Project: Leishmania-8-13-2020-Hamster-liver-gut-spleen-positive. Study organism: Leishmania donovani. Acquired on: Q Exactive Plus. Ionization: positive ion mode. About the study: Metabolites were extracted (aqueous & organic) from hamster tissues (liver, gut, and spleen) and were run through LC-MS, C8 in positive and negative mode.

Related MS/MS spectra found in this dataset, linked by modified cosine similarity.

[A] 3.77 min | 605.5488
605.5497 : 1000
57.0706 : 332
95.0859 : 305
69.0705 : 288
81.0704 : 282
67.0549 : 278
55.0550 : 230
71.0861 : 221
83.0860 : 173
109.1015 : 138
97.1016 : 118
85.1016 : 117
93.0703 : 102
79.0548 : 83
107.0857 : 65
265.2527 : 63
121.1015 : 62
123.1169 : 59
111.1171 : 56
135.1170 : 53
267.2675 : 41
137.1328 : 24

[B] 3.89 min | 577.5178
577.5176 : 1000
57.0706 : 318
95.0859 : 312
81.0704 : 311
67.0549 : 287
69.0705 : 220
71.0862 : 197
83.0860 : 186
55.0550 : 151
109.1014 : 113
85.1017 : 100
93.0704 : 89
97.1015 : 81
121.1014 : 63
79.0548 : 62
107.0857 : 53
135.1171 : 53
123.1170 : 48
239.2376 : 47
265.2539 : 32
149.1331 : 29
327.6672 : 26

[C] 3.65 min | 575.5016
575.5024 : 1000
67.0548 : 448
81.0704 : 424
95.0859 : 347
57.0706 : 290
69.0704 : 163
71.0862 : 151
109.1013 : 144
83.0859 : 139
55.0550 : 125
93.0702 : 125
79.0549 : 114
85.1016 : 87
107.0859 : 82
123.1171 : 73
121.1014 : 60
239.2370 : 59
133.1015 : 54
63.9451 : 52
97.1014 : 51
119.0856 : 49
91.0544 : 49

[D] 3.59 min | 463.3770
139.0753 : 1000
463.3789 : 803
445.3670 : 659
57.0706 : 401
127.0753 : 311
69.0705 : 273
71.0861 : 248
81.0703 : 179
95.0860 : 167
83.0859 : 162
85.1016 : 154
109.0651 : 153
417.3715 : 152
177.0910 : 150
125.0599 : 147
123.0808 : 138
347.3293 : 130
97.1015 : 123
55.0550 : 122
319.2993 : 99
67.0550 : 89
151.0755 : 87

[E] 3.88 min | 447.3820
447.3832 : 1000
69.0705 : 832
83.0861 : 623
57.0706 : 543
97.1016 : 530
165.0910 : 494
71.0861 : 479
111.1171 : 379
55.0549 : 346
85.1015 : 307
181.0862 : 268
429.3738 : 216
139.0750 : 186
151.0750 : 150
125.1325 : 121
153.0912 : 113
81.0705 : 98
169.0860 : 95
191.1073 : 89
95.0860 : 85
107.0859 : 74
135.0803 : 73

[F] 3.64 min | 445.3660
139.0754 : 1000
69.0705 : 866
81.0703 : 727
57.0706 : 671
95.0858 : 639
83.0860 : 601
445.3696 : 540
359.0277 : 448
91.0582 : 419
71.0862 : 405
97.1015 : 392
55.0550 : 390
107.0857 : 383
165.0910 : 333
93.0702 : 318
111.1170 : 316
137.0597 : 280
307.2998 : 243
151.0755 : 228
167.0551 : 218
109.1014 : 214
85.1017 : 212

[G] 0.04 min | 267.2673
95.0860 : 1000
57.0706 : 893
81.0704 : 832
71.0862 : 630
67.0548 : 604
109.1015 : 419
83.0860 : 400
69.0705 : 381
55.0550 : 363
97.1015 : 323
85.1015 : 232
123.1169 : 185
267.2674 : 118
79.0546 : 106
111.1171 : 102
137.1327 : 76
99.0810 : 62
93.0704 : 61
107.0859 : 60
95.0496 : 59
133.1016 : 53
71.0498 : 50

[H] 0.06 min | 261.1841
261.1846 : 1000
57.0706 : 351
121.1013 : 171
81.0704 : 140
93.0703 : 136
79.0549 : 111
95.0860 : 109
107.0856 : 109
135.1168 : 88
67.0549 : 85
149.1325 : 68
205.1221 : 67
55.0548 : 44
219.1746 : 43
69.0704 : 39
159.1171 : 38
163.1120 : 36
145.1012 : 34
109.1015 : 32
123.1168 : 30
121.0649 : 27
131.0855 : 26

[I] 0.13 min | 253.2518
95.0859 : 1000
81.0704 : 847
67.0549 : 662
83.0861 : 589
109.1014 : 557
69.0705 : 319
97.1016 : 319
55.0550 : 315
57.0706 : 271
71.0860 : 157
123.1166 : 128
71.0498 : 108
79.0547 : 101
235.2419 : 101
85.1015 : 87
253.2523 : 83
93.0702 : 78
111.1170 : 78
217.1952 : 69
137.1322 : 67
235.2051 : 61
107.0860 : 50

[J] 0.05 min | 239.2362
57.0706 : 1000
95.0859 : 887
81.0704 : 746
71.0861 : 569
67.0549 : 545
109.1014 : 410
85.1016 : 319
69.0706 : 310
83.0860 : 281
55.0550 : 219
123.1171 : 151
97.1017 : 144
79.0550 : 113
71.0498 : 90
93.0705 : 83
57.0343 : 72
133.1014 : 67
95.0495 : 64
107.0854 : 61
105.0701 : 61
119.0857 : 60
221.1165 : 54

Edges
A vs B: delta m/z 28.0311, +C2H4
A vs F: delta m/z 160.1828, +C10H24O
B vs G: delta m/z 310.2505, +C19H34O3
B vs C: delta m/z 2.0161, +H2
B vs I: delta m/z 324.2659, +C20H36O3
B vs H: delta m/z 316.3337, +C20H44O2
D vs F: delta m/z 18.0110, +H2O
E vs F: delta m/z 2.0160, +H2
G vs J: delta m/z 28.0311, +C2H4

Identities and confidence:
A: Likely formula C39H74O5 ([M+H-H2O]+, ion C39H73O4+). Class: Glycerolipids.
B: Composition C37H69O4+; not identified further. Class: Glycerolipids.
F: Tentative composition C29H49O3+. Another ion of the same compound would help confirm this.
G: Composition C18H35O+; not identified further. Class: Fatty Acyls. (p = 1.00)
C: Likely formula C37H68O5 ([M+H-H2O]+, ion C37H67O4+). Class: Glycerolipids.
I: Composition C17H33O+; not identified further.
H: Composition C17H25O2+; not identified further. (p = 0.99)
D: Composition C29H51O4+; not identified further.
E: Likely formula C29H50O3 ([M+H]+, ion C29H51O3+). Class: Prenol lipids.
J: Composition C16H31O+; not identified further. Class: Fatty Acyls.
